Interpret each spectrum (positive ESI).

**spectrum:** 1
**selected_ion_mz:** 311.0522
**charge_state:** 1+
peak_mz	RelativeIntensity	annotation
173.0209	1.000	C8H6NaO3+
311.0526	0.295	C15H12NaO6+ precursor
110.0600	0.200
202.8342	0.055
105.1284	0.052
161.0197	0.051
145.9769	0.048
82.0657	0.047
76.9467	0.046
58.8931	0.046
Assignment: C15H12NaO6+; most likely C15H12O6 as [M+Na]+. No structure assigned. Another ion of the same compound would help confirm this. Estimated probability 0.92. It comes off at 3.5 min. Energy setting: 60.

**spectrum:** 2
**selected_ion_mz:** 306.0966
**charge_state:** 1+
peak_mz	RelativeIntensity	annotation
123.0440	1.000	C7H7O2+
139.0389	0.309	C7H7O3+
163.0388	0.203	C9H7O3+
95.0490	0.134	C6H7O+
151.0390	0.079	C8H7O3+
289.0706	0.079	C15H13O6+ (NH3 lost)
89.0384	0.075	C7H5+
105.0446	0.068
67.0542	0.065	C5H7+
135.0440	0.063	C8H7O2+
Assignment: Composition C15H16NO6+; not identified further. Estimated probability 1.00. It comes off at 3.5 min. Energy setting: 60.

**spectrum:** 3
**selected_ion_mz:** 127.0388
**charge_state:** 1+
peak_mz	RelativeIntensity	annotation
109.0283	1.000	C6H5O2+ (H2O lost)
81.0334	0.819	C5H5O+ (CH2O2 lost)
127.0389	0.679	C6H7O3+ precursor
69.0334	0.338	C4H5O+ (C2H2O2 lost)
81.0698	0.279
53.0387	0.206	C4H5+ (C2H2O3 lost)
79.0541	0.124
109.0648	0.103
55.0180	0.080	C3H3O+ (C3H4O2 lost)
71.0490	0.074	C4H7O+ (C2O2 lost)
Assignment: Composition C6H7O3+; not identified further. Class: Organooxygen compounds. Estimated probability 1.00. It comes off at 3.4 min. Energy setting: 60.

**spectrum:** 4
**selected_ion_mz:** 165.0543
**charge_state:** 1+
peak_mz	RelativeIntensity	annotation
91.0541	1.000	C7H7+ (C2H2O3 lost)
147.0439	0.989	C9H7O2+ (H2O lost)
119.0491	0.774	C8H7O+ (CH2O2 lost)
56.9423	0.364
104.9633	0.287
65.0385	0.225	C5H5+
165.0545	0.224	C9H9O3+ precursor
137.0596	0.203	C8H9O2+ (CO lost)
72.9370	0.162
90.9476	0.138
Assignment: Composition C9H9O3+; not identified further. Estimated probability 1.00. It comes off at 3.5 min. Energy setting: 60.

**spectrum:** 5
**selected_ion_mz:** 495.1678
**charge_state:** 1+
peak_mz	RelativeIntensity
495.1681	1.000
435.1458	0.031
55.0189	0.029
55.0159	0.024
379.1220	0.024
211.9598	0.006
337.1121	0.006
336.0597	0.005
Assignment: Unknown. It comes off at 3.5 min. Energy setting: 60.

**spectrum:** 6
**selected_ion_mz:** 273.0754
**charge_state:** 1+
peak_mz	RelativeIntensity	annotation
123.0439	1.000	C7H7O2+
77.0384	0.100	C6H5+
95.0491	0.096	C6H7O+
105.0446	0.078
68.9970	0.077
273.0758	0.069	C15H13O5+ precursor
147.0439	0.068	C9H7O2+
105.0336	0.064
163.0390	0.053	C9H7O3+
135.0441	0.050	C8H7O2+
Assignment: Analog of Melilitocarpan B (COc1ccc2c(c1O)OCC1c3ccc(O)cc3OC21); mass difference -14.0157, -CH2. Formula C15H12O5, [M+H]+. The link is tentative. It comes off at 3.5 min. Energy setting: 60.

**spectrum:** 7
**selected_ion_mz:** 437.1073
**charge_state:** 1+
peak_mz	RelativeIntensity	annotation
139.0387	1.000	C7H7O3+
123.0441	0.874	C7H7O2+
135.0437	0.784	C8H7O2+
163.0389	0.573	C9H7O3+
107.0491	0.487	C7H7O+
111.0441	0.340	C6H7O2+
153.0184	0.294	C7H5O4+
103.0544	0.242	C8H7+
165.0184	0.227	C8H5O4+
151.0394	0.219	C8H7O3+
Assignment: C20H21O11+; most likely C20H20O11 as [M+H]+. No structure assigned. Estimated probability 0.96. It comes off at 3.5 min. Energy setting: 60.

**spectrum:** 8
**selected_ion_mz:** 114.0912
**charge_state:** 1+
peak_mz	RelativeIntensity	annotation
114.0913	1.000	C6H12NO+ precursor
79.0541	0.136	C6H7+ (H2O + NH3 lost)
69.0698	0.114	C5H9+ (CH3NO lost)
96.0807	0.087	C6H10N+ (H2O lost)
97.0647	0.028	C6H9O+ (NH3 lost)
67.0541	0.017	C5H7+ (CH5NO lost)
72.0807	0.015	C4H10N+ (C2H2O lost)
55.0543	0.014	C4H7+ (C2H5NO lost)
86.0963	0.013	C5H12N+ (CO lost)
68.0494	0.013	C4H6N+ (C2H6O lost)
Assignment: Composition C6H12NO+; not identified further. Estimated probability 1.00. It comes off at 3.4 min. Energy setting: 60.

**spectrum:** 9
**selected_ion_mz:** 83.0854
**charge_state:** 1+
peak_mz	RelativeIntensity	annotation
55.0544	1.000	C4H7+ (C2H4 lost)
83.0854	0.170	C6H11+ precursor
53.0388	0.033
Assignment: Composition C6H11+; not identified further. Estimated probability 0.99. It comes off at 3.5 min. Energy setting: 60.

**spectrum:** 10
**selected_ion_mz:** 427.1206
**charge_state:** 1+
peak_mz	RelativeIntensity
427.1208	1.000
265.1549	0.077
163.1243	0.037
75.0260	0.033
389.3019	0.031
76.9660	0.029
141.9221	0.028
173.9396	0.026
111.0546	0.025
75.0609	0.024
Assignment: Unassigned. It comes off at 3.5 min. Energy setting: 60.

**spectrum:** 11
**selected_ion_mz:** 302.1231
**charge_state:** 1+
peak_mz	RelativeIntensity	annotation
67.0541	1.000	C5H7+
140.0705	0.970	C7H10NO2+
95.0490	0.694	C6H7O+
182.0811	0.550	C9H12NO3+
85.0283	0.488	C4H5O2+
112.0756	0.454	C6H10NO+
97.0283	0.391	C5H5O2+
69.0334	0.329	C4H5O+
65.0385	0.124	C5H5+
206.0810	0.118	C11H12NO3+ (C2H8O4 lost)
Assignment: Composition C13H20NO7+; not identified further. Estimated probability 1.00. It comes off at 3.4 min. Energy setting: 60.

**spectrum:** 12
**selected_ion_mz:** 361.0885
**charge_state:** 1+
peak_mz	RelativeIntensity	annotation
147.0439	1.000	C9H7O2+
91.0541	0.619	C7H7+
215.0524	0.507	C7H12NaO6+
119.0491	0.503	C8H7O+
169.0261	0.308	C9H6NaO2+
361.0844	0.291
199.0571	0.150	C7H12NaO5+
197.0422	0.125	C7H10NaO5+
343.0797	0.122
65.0386	0.086
Assignment: C16H18O8, [M+Na]+: 1,3,4-trihydroxy-5-[(E)-3-(4-hydroxyphenyl)prop-2-enoyl]oxycyclohexane-1-carboxylic acid or an isomer (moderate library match). O=C(C=Cc1ccc(O)cc1)OC1CC(O)(C(=O)O)CC(O)C1O. It comes off at 3.6 min. Energy setting: 60.

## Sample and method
Source: Quercus ilex
Mass spectrometer: Thermo Q Exactive Orbitrap
Run details: method: positive mode; time: day 12; treatment: combined stress (P. cinnamomi inoculation plus drought); material: leaf; chromatography: Reversed phase; ACQUITY UPLC BEH C18 (100 x 2.1mm,1.7um)
Project: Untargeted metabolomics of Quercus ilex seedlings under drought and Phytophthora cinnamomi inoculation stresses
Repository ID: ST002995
